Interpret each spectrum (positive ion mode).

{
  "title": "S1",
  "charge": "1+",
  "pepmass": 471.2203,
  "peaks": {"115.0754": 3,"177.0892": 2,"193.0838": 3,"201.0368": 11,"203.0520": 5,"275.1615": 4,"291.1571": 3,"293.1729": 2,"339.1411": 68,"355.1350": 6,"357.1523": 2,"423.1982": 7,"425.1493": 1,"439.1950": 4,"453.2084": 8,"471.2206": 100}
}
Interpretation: Likely formula C21H36O10 ([M+Na]+, ion C21H36NaO10+). Confidence 0.97. It comes off at 4.1 min.
Assigned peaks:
115.0754 C6H11O2+
193.0838 C9H14NaO3+
201.0368 C6H10NaO6+
203.0520 C6H12NaO6+
275.1615 C15H24NaO3+ loss of C6H12O7
291.1571 C15H24NaO4+ loss of C6H12O6
339.1411 C15H24NaO7+ loss of C6H12O3
355.1350 C15H24NaO8+ loss of C6H12O2
423.1982 C20H32NaO8+ loss of CH4O2
439.1950 C20H32NaO9+ loss of CH4O
453.2084 C21H34NaO9+ loss of H2O
471.2206 C21H36NaO10+ (precursor)

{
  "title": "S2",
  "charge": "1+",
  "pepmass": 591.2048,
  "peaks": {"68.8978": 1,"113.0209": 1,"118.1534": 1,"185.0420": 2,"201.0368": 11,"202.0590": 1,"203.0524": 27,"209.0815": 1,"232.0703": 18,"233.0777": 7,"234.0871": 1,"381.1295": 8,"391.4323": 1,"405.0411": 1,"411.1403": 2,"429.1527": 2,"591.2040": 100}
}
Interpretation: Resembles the [M+Na]+ spectrum of a known compound (COc1ccc(C(OC2OC(CO)C(O)C(O)C2O)C(CO)Oc2ccc(C=CCO)cc2OC)cc1O, m/z 561.1942); the precursor differs by +CH2O. Ion C27H36NaO13+, neutral C27H36O13. Treat the relationship as a lead only. It comes off at 4.2 min.
Assigned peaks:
113.0209 C3H6NaO3+
185.0420 C6H10NaO5+
201.0368 C6H10NaO6+
203.0524 C6H12NaO6+
209.0815 C11H13O4+
232.0703 C11H13NaO4+•
381.1295 C20H22NaO6+
411.1403 C21H24NaO7+ loss of C6H12O6
591.2040 C27H36NaO13+ (precursor)

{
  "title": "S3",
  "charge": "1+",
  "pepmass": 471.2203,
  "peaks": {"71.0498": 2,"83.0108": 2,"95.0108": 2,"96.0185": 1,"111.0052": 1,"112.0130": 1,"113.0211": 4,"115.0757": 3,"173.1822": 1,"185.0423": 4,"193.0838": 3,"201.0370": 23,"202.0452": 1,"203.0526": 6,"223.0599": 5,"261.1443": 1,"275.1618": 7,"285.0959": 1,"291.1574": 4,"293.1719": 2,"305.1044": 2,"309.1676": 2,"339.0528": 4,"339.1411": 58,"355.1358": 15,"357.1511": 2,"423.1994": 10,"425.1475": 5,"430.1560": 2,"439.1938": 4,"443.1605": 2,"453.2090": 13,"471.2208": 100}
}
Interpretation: Likely formula C21H36O10 ([M+Na]+, ion C21H36NaO10+). Confidence 0.98. It comes off at 4.1 min.
Assigned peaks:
113.0211 C3H6NaO3+
115.0757 C6H11O2+
185.0423 C6H10NaO5+
193.0838 C9H14NaO3+
201.0370 C6H10NaO6+
203.0526 C6H12NaO6+
223.0599 C11H11O5+
275.1618 C15H24NaO3+ loss of C6H12O7
291.1574 C15H24NaO4+ loss of C6H12O6
309.1676 C15H26NaO5+ loss of C6H10O5
339.1411 C15H24NaO7+ loss of C6H12O3
355.1358 C15H24NaO8+ loss of C6H12O2
423.1994 C20H32NaO8+ loss of CH4O2
439.1938 C20H32NaO9+ loss of CH4O
453.2090 C21H34NaO9+ loss of H2O
471.2208 C21H36NaO10+ (precursor)

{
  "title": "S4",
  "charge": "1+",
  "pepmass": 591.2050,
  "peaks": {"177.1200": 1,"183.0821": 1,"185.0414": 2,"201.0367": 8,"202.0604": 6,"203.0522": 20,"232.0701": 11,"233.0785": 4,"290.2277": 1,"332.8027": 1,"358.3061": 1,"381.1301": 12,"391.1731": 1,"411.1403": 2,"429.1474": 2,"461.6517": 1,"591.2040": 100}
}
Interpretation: Likely formula C27H36O13 ([M+Na]+, ion C27H36NaO13+). Confidence 0.94. It comes off at 4.0 min.
Assigned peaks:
185.0414 C6H10NaO5+
201.0367 C6H10NaO6+
202.0604 C10H11NaO3+•
203.0522 C6H12NaO6+
232.0701 C11H13NaO4+•
233.0785 C11H14NaO4+
381.1301 C20H22NaO6+
391.1731 C19H28NaO7+
411.1403 C21H24NaO7+ loss of C6H12O6
591.2040 C27H36NaO13+ (precursor)
Candidates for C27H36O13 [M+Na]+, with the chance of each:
Guaiacylglycerol beta-sinapyl ether 7-O-glucoside, COc1cc(C(OC2OC(CO)C(O)C(O)C2O)C(CO)Oc2c(OC)cc(C=CCO)cc2OC)ccc1O (0.46)
COc1cc(C=CCO)ccc1OC(CO)C(OC1OC(CO)C(O)C(O)C1O)c1cc(OC)c(O)c(OC)c1 (0.13)
Citrusin B, COc1cc(C(O)C(CO)Oc2c(OC)cc(C=CCO)cc2OC)ccc1OC1OC(CO)C(O)C(O)C1O (0.06)
something else (0.35)

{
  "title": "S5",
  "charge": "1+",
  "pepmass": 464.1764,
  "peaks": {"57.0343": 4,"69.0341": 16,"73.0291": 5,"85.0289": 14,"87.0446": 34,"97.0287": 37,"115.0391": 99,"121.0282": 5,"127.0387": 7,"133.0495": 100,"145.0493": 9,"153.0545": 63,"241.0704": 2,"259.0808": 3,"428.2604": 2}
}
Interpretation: Formula C19H26O12, ion [M+NH4]+. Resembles Gaultherin (COC(=O)c1ccccc1OC1OC(COC2OCC(O)C(O)C2O)C(O)C(O)C1O) but not peak for peak; possibly an isomer. It comes off at 4.1 min.
Assigned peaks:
57.0343 C3H5O+
69.0341 C4H5O+
73.0291 C3H5O2+
85.0289 C4H5O2+
87.0446 C4H7O2+
97.0287 C5H5O2+
115.0391 C5H7O3+
121.0282 C7H5O2+
127.0387 C6H7O3+
133.0495 C5H9O4+
145.0493 C6H9O4+
153.0545 C8H9O3+
241.0704 C11H13O6+
259.0808 C11H15O7+

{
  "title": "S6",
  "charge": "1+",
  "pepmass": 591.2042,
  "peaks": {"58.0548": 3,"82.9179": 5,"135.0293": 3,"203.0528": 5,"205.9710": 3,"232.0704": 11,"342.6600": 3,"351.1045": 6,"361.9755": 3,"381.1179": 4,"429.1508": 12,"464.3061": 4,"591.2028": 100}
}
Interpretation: Composition C27H36NaO13+; not identified further. Confidence 0.94. It comes off at 4.2 min.
Assigned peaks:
135.0293 C4H7O5+
203.0528 C6H12NaO6+
232.0704 C11H13NaO4+•
351.1045 C15H20NaO8+
381.1179 C18H21O9+
429.1508 C21H26NaO8+ loss of C6H10O5
591.2028 C27H36NaO13+ (precursor)

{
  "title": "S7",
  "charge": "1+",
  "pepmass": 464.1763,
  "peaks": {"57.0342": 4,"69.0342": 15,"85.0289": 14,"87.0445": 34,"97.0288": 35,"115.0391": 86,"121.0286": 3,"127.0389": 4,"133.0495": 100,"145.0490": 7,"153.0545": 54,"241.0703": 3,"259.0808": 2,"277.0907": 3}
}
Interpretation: Level 3: C19H26O12 | [M+NH4]+ | Gaultherin or isomer | COC(=O)c1ccccc1OC1OC(COC2OCC(O)C(O)C2O)C(O)C(O)C1O. It comes off at 4.1 min.
Assigned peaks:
57.0342 C3H5O+
69.0342 C4H5O+
85.0289 C4H5O2+
87.0445 C4H7O2+
97.0288 C5H5O2+
115.0391 C5H7O3+
121.0286 C7H5O2+
127.0389 C6H7O3+
133.0495 C5H9O4+
145.0490 C6H9O4+
153.0545 C8H9O3+
241.0703 C11H13O6+
259.0808 C11H15O7+

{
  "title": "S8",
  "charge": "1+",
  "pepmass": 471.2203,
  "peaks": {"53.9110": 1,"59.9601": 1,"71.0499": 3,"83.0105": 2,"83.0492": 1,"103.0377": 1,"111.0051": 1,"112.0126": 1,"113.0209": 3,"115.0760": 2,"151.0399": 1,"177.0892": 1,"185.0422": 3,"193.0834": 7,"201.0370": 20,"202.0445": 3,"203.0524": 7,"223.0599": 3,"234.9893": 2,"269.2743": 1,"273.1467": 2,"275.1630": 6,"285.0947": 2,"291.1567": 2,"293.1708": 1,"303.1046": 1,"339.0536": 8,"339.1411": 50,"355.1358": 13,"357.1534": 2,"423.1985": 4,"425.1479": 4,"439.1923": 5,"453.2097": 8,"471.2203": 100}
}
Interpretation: Likely formula C21H36O10 ([M+Na]+, ion C21H36NaO10+). Confidence 0.97. It comes off at 4.1 min.
Assigned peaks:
71.0499 C4H7O+
113.0209 C3H6NaO3+
185.0422 C6H10NaO5+
193.0834 C9H14NaO3+
201.0370 C6H10NaO6+
203.0524 C6H12NaO6+
223.0599 C11H11O5+
275.1630 C15H24NaO3+ loss of C6H12O7
291.1567 C15H24NaO4+ loss of C6H12O6
339.1411 C15H24NaO7+ loss of C6H12O3
355.1358 C15H24NaO8+ loss of C6H12O2
423.1985 C20H32NaO8+ loss of CH4O2
439.1923 C20H32NaO9+ loss of CH4O
453.2097 C21H34NaO9+ loss of H2O
471.2203 C21H36NaO10+ (precursor)

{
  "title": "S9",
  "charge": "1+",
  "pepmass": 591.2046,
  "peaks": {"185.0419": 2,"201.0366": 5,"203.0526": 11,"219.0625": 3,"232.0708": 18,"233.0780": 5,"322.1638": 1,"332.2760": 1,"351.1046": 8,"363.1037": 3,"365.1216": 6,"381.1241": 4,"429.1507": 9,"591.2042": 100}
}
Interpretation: Likely formula C27H36O13 ([M+Na]+, ion C27H36NaO13+). Confidence 0.90. It comes off at 4.1 min.
Assigned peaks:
185.0419 C6H10NaO5+
201.0366 C6H10NaO6+
203.0526 C6H12NaO6+
219.0625 C10H12NaO4+
232.0708 C11H13NaO4+•
233.0780 C11H14NaO4+
351.1046 C15H20NaO8+
363.1037 C16H20NaO8+
365.1216 C16H22NaO8+
429.1507 C21H26NaO8+ loss of C6H10O5
591.2042 C27H36NaO13+ (precursor)
Candidates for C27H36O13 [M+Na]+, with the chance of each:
Guaiacylglycerol beta-sinapyl ether 7-O-glucoside, COc1cc(C(OC2OC(CO)C(O)C(O)C2O)C(CO)Oc2c(OC)cc(C=CCO)cc2OC)ccc1O (0.46)
COc1cc(C=CCO)ccc1OC(CO)C(OC1OC(CO)C(O)C(O)C1O)c1cc(OC)c(O)c(OC)c1 (0.13)
Citrusin B, COc1cc(C(O)C(CO)Oc2c(OC)cc(C=CCO)cc2OC)ccc1OC1OC(CO)C(O)C(O)C1O (0.06)
something else (0.35)

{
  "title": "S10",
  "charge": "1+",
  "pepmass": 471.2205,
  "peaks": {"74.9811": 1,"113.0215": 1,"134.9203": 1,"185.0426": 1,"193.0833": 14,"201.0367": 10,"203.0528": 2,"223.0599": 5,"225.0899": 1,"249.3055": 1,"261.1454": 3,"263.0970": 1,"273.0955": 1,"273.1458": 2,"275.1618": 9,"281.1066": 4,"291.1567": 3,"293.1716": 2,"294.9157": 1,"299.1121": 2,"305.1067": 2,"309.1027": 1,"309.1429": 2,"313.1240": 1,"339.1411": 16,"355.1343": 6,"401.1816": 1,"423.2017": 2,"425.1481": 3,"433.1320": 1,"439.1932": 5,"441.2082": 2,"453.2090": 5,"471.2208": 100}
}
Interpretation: Likely formula C21H36O10 ([M+Na]+, ion C21H36NaO10+). Confidence 0.94. It comes off at 4.2 min.
Assigned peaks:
113.0215 C3H6NaO3+
185.0426 C6H10NaO5+
193.0833 C9H14NaO3+
201.0367 C6H10NaO6+
203.0528 C6H12NaO6+
223.0599 C11H11O5+
261.1454 C14H22NaO3+
273.0955 C10H18NaO7+ loss of C11H18O3
273.1458 C15H22NaO3+ loss of C6H14O7
275.1618 C15H24NaO3+ loss of C6H12O7
291.1567 C15H24NaO4+ loss of C6H12O6
293.1716 C15H26NaO4+ loss of C6H10O6
299.1121 C14H19O7+ loss of C7H17NaO3
339.1411 C15H24NaO7+ loss of C6H12O3
401.1816 C19H29O9+ loss of C2H7NaO
439.1932 C20H32NaO9+ loss of CH4O
441.2082 C20H34NaO9+ loss of CH2O
453.2090 C21H34NaO9+ loss of H2O
471.2208 C21H36NaO10+ (precursor)

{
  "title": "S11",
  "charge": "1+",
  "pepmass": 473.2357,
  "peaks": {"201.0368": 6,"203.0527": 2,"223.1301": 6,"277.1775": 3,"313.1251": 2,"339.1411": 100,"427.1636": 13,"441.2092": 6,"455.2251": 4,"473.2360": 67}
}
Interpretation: Likely formula C21H38O10 ([M+Na]+, ion C21H38NaO10+). Confidence 0.96. It comes off at 4.1 min.
Assigned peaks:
201.0368 C6H10NaO6+
223.1301 C11H20NaO3+
339.1411 C15H24NaO7+ loss of C6H14O3
441.2092 C20H34NaO9+ loss of CH4O
473.2360 C21H38NaO10+ (precursor)

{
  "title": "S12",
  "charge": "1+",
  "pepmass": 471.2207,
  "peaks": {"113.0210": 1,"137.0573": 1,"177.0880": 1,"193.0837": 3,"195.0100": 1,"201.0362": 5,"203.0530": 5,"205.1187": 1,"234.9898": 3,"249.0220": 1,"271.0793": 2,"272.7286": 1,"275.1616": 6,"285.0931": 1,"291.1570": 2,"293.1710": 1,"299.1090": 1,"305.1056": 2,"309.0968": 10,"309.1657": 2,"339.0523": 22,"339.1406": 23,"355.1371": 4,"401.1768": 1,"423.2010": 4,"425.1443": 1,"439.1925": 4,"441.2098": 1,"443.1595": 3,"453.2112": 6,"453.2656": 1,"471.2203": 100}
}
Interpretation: Likely formula C21H36O10 ([M+Na]+, ion C21H36NaO10+). Confidence 0.91. It comes off at 4.2 min.
Assigned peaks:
113.0210 C3H6NaO3+
137.0573 C6H10NaO2+
193.0837 C9H14NaO3+
201.0362 C6H10NaO6+
203.0530 C6H12NaO6+
249.0220 C6H10NaO9+
271.0793 C10H16NaO7+
275.1616 C15H24NaO3+ loss of C6H12O7
291.1570 C15H24NaO4+ loss of C6H12O6
299.1090 C12H20NaO7+ loss of C9H16O3
339.1406 C15H24NaO7+ loss of C6H12O3
355.1371 C15H24NaO8+ loss of C6H12O2
401.1768 C17H30NaO9+ loss of C4H6O
423.2010 C20H32NaO8+ loss of CH4O2
439.1925 C20H32NaO9+ loss of CH4O
441.2098 C20H34NaO9+ loss of CH2O
453.2112 C21H34NaO9+ loss of H2O
471.2203 C21H36NaO10+ (precursor)

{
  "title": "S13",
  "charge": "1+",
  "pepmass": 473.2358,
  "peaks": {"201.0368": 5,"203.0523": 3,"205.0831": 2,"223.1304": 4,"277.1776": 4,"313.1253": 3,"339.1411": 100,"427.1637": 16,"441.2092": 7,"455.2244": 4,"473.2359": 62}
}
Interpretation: Likely formula C21H38O10 ([M+Na]+, ion C21H38NaO10+). Confidence 0.96. It comes off at 4.1 min.
Assigned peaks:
201.0368 C6H10NaO6+
223.1304 C11H20NaO3+
339.1411 C15H24NaO7+ loss of C6H14O3
441.2092 C20H34NaO9+ loss of CH4O
455.2244 C21H36NaO9+ loss of H2O
473.2359 C21H38NaO10+ (precursor)

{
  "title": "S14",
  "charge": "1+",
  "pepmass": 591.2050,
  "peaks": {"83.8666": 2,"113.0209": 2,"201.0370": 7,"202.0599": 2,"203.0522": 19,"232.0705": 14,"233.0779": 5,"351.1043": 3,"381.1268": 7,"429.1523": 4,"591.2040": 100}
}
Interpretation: Likely formula C27H36O13 ([M+Na]+, ion C27H36NaO13+). Confidence 0.94. It comes off at 4.0 min.
Assigned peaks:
113.0209 C3H6NaO3+
201.0370 C6H10NaO6+
202.0599 C10H11NaO3+•
203.0522 C6H12NaO6+
232.0705 C11H13NaO4+•
233.0779 C11H14NaO4+
351.1043 C15H20NaO8+
429.1523 C21H26NaO8+ loss of C6H10O5
591.2040 C27H36NaO13+ (precursor)
Candidates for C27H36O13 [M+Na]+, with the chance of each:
Guaiacylglycerol beta-sinapyl ether 7-O-glucoside, COc1cc(C(OC2OC(CO)C(O)C(O)C2O)C(CO)Oc2c(OC)cc(C=CCO)cc2OC)ccc1O (0.46)
COc1cc(C=CCO)ccc1OC(CO)C(OC1OC(CO)C(O)C(O)C1O)c1cc(OC)c(O)c(OC)c1 (0.13)
Citrusin B, COc1cc(C(O)C(CO)Oc2c(OC)cc(C=CCO)cc2OC)ccc1OC1OC(CO)C(O)C(O)C1O (0.06)
something else (0.35)

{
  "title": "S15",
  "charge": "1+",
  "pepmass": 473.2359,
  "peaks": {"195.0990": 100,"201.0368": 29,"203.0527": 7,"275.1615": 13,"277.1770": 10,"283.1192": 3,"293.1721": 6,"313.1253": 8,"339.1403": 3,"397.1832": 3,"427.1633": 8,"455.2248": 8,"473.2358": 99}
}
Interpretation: Likely formula C21H38O10 ([M+Na]+, ion C21H38NaO10+). Confidence 0.99. It comes off at 4.2 min.
Assigned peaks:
195.0990 C9H16NaO3+
201.0368 C6H10NaO6+
203.0527 C6H12NaO6+
275.1615 C15H24NaO3+ loss of C6H14O7
277.1770 C15H26NaO3+ loss of C6H12O7
293.1721 C15H26NaO4+ loss of C6H12O6
313.1253 C13H22NaO7+ loss of C8H16O3
455.2248 C21H36NaO9+ loss of H2O
473.2358 C21H38NaO10+ (precursor)

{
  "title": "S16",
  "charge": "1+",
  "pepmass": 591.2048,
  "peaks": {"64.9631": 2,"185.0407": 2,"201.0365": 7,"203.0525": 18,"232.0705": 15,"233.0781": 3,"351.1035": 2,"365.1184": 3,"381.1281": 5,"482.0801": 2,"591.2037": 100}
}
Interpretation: Likely formula C27H36O13 ([M+Na]+, ion C27H36NaO13+). Confidence 0.94. It comes off at 4.1 min.
Assigned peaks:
201.0365 C6H10NaO6+
203.0525 C6H12NaO6+
232.0705 C11H13NaO4+•
233.0781 C11H14NaO4+
591.2037 C27H36NaO13+ (precursor)
Candidates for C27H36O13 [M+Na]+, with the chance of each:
Guaiacylglycerol beta-sinapyl ether 7-O-glucoside, COc1cc(C(OC2OC(CO)C(O)C(O)C2O)C(CO)Oc2c(OC)cc(C=CCO)cc2OC)ccc1O (0.46)
COc1cc(C=CCO)ccc1OC(CO)C(OC1OC(CO)C(O)C(O)C1O)c1cc(OC)c(O)c(OC)c1 (0.13)
Citrusin B, COc1cc(C(O)C(CO)Oc2c(OC)cc(C=CCO)cc2OC)ccc1OC1OC(CO)C(O)C(O)C1O (0.06)
something else (0.35)

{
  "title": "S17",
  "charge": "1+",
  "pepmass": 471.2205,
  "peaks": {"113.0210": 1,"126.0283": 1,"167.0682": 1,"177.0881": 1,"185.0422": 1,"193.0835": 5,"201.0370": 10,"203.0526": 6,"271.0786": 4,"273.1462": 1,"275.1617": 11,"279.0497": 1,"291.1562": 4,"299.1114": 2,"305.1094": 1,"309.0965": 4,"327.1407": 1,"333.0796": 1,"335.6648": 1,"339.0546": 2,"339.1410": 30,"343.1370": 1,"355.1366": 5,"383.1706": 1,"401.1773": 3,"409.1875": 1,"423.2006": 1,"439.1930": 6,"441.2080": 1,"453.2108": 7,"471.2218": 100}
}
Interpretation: Likely formula C21H36O10 ([M+Na]+, ion C21H36NaO10+). Confidence 0.96. It comes off at 4.2 min.
Assigned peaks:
185.0422 C6H10NaO5+
193.0835 C9H14NaO3+
201.0370 C6H10NaO6+
203.0526 C6H12NaO6+
271.0786 C10H16NaO7+
275.1617 C15H24NaO3+ loss of C6H12O7
291.1562 C15H24NaO4+ loss of C6H12O6
327.1407 C14H24NaO7+ loss of C7H12O3
333.0796 C11H18NaO10+ loss of C10H18
339.1410 C15H24NaO7+ loss of C6H12O3
355.1366 C15H24NaO8+ loss of C6H12O2
401.1773 C17H30NaO9+ loss of C4H6O
439.1930 C20H32NaO9+ loss of CH4O
453.2108 C21H34NaO9+ loss of H2O
471.2218 C21H36NaO10+ (precursor)

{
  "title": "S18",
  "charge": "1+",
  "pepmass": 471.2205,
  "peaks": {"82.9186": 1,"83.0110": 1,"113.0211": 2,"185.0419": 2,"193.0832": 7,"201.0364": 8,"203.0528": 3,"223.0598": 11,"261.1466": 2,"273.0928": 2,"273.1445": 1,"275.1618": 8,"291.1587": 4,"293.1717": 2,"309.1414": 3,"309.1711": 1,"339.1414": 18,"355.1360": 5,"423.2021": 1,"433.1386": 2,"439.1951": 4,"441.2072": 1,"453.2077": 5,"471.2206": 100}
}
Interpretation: Likely formula C21H36O10 ([M+Na]+, ion C21H36NaO10+). Confidence 0.96. It comes off at 4.2 min.
Assigned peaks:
83.0110 C2H4NaO2+
113.0211 C3H6NaO3+
185.0419 C6H10NaO5+
193.0832 C9H14NaO3+
201.0364 C6H10NaO6+
203.0528 C6H12NaO6+
223.0598 C11H11O5+
261.1466 C14H22NaO3+
275.1618 C15H24NaO3+ loss of C6H12O7
293.1717 C15H26NaO4+ loss of C6H10O6
309.1711 C17H25O5+ loss of C4H11NaO5
339.1414 C15H24NaO7+ loss of C6H12O3
355.1360 C15H24NaO8+ loss of C6H12O2
439.1951 C20H32NaO9+ loss of CH4O
471.2206 C21H36NaO10+ (precursor)

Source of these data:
Source: Helianthus tuberosus
Mass spectrometer: Orbitrap Fusion
Run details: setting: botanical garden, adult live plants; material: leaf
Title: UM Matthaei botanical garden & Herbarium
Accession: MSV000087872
